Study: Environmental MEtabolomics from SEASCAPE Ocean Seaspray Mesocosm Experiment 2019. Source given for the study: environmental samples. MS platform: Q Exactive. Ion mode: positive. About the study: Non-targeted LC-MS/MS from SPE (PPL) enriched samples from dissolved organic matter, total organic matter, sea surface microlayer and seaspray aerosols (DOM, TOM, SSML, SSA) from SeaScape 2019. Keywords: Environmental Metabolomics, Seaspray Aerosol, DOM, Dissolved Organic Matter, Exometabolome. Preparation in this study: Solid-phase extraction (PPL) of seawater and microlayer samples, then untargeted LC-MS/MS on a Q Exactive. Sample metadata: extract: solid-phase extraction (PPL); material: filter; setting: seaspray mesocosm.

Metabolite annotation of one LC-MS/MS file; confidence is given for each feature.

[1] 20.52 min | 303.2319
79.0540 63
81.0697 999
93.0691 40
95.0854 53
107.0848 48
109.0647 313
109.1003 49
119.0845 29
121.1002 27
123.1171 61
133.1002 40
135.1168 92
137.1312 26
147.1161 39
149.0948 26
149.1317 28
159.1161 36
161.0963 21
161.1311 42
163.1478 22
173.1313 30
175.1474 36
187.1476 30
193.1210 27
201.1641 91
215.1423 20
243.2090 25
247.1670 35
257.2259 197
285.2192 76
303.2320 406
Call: Composition C20H31O2+; not identified further. (p = 0.99)

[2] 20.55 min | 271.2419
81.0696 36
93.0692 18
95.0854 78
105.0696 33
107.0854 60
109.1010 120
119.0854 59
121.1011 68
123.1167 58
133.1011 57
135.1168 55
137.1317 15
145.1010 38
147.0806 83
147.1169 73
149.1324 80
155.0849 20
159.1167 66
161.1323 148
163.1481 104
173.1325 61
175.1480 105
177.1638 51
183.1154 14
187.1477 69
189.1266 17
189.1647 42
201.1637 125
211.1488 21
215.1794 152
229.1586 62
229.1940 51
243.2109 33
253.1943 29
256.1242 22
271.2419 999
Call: Composition C20H31+; not identified further. (p = 1.00)

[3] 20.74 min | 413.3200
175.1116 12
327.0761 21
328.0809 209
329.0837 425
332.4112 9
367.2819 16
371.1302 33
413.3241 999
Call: No annotation.

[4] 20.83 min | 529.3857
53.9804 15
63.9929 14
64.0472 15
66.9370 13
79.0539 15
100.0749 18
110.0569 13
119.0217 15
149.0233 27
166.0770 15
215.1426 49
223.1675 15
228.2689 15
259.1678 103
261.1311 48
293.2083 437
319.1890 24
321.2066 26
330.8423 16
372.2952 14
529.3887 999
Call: Unknown.

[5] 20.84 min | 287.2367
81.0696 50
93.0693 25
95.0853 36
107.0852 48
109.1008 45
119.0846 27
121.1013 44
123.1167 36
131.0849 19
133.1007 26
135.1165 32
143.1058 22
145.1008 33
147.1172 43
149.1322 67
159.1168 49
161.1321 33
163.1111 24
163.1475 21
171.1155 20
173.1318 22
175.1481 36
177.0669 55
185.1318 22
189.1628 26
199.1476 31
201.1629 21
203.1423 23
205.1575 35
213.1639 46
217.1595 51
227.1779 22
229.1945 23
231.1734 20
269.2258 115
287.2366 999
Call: Composition C20H31O+; not identified further. (p = 1.00)

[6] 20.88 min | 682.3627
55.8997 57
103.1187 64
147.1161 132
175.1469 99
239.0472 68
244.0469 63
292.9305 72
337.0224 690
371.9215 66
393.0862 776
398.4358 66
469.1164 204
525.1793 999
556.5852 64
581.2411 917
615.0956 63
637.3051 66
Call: No annotation.

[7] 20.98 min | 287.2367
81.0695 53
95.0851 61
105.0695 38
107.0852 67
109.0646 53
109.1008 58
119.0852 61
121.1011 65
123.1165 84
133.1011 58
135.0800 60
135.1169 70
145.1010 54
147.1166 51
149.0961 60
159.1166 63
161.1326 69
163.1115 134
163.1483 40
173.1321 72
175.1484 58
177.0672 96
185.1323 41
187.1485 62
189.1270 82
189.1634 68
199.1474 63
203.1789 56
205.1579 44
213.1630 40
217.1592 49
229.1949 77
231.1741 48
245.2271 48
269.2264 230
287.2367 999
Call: Composition C20H31O+; not identified further. (p = 1.00)

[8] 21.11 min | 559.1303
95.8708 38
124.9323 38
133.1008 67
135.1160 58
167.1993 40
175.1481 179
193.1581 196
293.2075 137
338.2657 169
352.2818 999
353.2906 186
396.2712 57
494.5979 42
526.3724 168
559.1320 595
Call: No confident match or formula.

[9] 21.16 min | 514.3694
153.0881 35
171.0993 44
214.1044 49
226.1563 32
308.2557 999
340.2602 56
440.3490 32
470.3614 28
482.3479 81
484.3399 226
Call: No confident match or formula.

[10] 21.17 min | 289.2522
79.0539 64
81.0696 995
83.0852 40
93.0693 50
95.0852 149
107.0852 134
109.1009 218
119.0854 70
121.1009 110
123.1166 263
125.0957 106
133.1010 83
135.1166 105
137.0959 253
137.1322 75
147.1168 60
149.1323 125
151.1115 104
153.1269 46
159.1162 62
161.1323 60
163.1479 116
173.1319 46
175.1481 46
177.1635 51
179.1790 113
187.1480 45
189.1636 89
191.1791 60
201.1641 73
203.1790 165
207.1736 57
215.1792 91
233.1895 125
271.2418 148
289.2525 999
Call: Composition C20H33O+; not identified further. (p = 1.00)

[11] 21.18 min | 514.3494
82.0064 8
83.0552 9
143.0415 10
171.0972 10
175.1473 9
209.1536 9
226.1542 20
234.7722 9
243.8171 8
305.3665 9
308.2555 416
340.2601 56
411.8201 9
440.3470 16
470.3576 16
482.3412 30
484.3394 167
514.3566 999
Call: No annotation.

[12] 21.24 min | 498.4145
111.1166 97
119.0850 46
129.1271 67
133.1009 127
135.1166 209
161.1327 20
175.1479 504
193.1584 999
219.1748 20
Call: Tentative composition C29H56NO5+. (p = 0.51)

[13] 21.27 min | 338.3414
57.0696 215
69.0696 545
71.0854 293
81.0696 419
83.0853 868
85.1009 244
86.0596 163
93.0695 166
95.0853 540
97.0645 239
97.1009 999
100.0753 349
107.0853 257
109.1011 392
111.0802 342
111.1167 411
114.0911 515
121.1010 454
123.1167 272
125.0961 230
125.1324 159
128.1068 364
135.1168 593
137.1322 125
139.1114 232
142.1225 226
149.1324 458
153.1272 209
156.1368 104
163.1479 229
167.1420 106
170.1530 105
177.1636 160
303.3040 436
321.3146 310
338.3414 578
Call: [M+H]+ of FA 22:1 amide, C22H43NO; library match, given at the level the spectrum supports.

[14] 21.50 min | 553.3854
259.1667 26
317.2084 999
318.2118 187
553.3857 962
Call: Composition C33H54NaO5+; not identified further. Another ion of the same compound would help confirm this. (p = 0.95)

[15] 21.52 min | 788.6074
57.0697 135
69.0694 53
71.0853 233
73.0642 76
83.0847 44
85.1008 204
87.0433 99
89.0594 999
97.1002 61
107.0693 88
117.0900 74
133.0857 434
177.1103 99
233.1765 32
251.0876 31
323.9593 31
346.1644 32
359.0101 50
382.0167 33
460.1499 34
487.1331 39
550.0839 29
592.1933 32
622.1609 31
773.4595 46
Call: Ion C40H86NO13+, likely [M+NH4]+ of C40H82O13; structure open. (p = 0.97).
Chance of each structure for C40H82O13 [M+NH4]+: CCCCCCCCCCCCCCCCOCCOCCOCCOCCOCCOCCOCCOCCOCCOCCOCCOCCO 30%; something else 70%

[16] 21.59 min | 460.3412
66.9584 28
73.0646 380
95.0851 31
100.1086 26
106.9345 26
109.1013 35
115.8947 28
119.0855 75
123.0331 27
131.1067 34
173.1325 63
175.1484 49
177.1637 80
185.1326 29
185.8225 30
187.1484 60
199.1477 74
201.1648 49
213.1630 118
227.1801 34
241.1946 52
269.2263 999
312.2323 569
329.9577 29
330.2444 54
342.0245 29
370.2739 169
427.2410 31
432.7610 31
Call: Composition C28H46NO4+; not identified further. Class: Prenol lipids. (p = 0.98)

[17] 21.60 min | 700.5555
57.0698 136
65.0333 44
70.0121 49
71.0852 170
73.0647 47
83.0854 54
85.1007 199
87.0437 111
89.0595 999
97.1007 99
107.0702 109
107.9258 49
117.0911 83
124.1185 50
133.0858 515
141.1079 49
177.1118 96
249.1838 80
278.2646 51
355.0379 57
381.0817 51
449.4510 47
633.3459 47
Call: Ion C36H78NO11+, likely [M+NH4]+ of C36H74O11; structure open. Class: Organooxygen compounds. (p = 0.95).
Chance of each structure for C36H74O11 [M+NH4]+: CCCCCCCCCCCCCCCCOCCOCCOCCOCCOCCOCCOCCOCCOCCOCCO 51%; something else 49%

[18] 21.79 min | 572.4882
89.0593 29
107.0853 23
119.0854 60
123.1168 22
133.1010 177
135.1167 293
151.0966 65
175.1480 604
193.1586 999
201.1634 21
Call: Tentative composition C33H66NO6+. Another ion of the same compound would help confirm this. (p = 0.83)
